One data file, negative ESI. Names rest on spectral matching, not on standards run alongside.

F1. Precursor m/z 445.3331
194.0084 <0.021>, 358.3179 <0.020>
401.3428 <1.000> = C27H45O2- (loss of CO2), 409.9116 <0.021>
445.3330 <0.972> = C28H45O4- (precursor)
What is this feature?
C28H45O4-; most likely C28H46O4 as [M-H]-. No structure assigned. Collision energy 27.5.
Possible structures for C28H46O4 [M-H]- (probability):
  CC(C)C(C)CCC(C)C1CCC2C3=CCC(CC(=O)O)C(C)(CC(=O)O)C3CCC21C, p=0.37
  CC(CCC(C)C1CCC2C3CCC4CCCCC4(C)C3CCC12C(=O)O)C(C)C(=O)O, p=0.20
  none of these, p=0.43

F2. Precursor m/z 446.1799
83.0253 <0.044> = C3H3N2O-, 109.0405 <0.056> = C5H5N2O-
126.0673 <0.283> = C5H8N3O-, 128.0354 <0.173> = C5H6NO3-
146.0461 <0.048> = C5H8NO4-, 147.0564 <0.093> = C8H7N2O-
148.0405 <0.119> = C8H6NO2-, 177.1033 <0.061> = C10H13N2O-
189.1034 <0.097> = C11H13N2O-, 233.0936 <0.149> = C12H13N2O3-
275.1151 <0.371> = C13H15N4O3- (loss of C6H9N3O3), 360.1676 <0.177> = C17H22N5O4- (loss of C2H2N2O2)
404.1576 <0.338> = C18H22N5O6- (loss of CH2N2), 446.1803 <1.000> = C19H24N7O6- (precursor)
What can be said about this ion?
C19H24N7O6-; most likely C19H25N7O6 as [M-H]-. No structure assigned. Class: Carboxylic acids and derivatives. Collision energy 27.5.
Possible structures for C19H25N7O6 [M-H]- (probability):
  NC1=NC2NCC(CNc3ccc(C(=O)NC(CCC(=O)O)C(=O)O)cc3)NC2C(=O)N1, p=0.37
  none of these, p=0.63

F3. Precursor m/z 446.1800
83.0250 <0.044> = C3H3N2O-, 109.0405 <0.055> = C5H5N2O-
126.0672 <0.312> = C5H8N3O-, 128.0353 <0.198> = C5H6NO3-
147.0562 <0.084> = C8H7N2O-, 148.0405 <0.135> = C8H6NO2-
177.1033 <0.058> = C10H13N2O-, 189.1040 <0.083> = C11H13N2O-
221.0927 <0.047> = C11H13N2O3-, 233.0933 <0.114> = C12H13N2O3-
275.1155 <0.370> = C13H15N4O3- (loss of C6H9N3O3), 360.1680 <0.166> = C17H22N5O4- (loss of C2H2N2O2)
404.1579 <0.343> = C18H22N5O6- (loss of CH2N2), 446.1798 <1.000> = C19H24N7O6- (precursor)
What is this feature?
C19H24N7O6-; most likely C19H25N7O6 as [M-H]-. No structure assigned. Class: Carboxylic acids and derivatives. Collision energy 27.5.
Possible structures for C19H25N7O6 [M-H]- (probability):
  NC1=NC2NCC(CNc3ccc(C(=O)NC(CCC(=O)O)C(=O)O)cc3)NC2C(=O)N1, p=0.37
  none of these, p=0.63

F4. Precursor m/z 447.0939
59.0138 <0.194>, 75.0088 <0.052>
89.0245 <0.015>, 97.0296 <0.015>
101.0244 <0.027>, 113.0239 <0.010>
227.0353 <0.265> = C13H7O4-, 229.0505 <0.011> = C13H9O4-
255.0302 <0.620>, 256.0379 <0.097>
284.0329 <0.984> = C15H8O6-•, 285.0408 <0.183> = C15H9O6- (loss of C6H10O5)
387.2014 <0.042>, 447.0932 <1.000> = C21H19O11- (precursor)
Identity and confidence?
Kaempferol-3-O-glucoside, C21H20O11, [M-H]-, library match (level 2). SMILES Oc1cc(O)cc2oc(-c3ccc(O)cc3)c(OC3OC(CO)C(O)C(O)C3O)c(=O)c12 Isomers are not excluded. Compound class: Flavonoids. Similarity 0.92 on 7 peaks. Collision energy 27.5.

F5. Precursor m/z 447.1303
59.0138 <0.076> = C2H3O2-, 119.0505 <0.014>
149.0242 <0.108> = C8H5O3-, 152.0115 <0.052>
163.0401 <0.030>, 164.0478 <0.248> = C9H8O3-•
169.0506 <0.011>, 179.0715 <0.077> = C10H11O3-
193.0142 <0.075> = C9H5O5-, 207.0300 <0.011>
208.0378 <0.657> = C10H8O5-•, 223.0612 <1.000> = C11H11O5-
387.2031 <0.039>, 447.1302 <0.034> = C22H23O10- (precursor)
Which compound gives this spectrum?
Ion formula C22H23O10-; adduct and structure open. Collision energy 27.5.

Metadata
Species named by the depositors: Coptis chinensis
Acquired on: Q Exactive
Title: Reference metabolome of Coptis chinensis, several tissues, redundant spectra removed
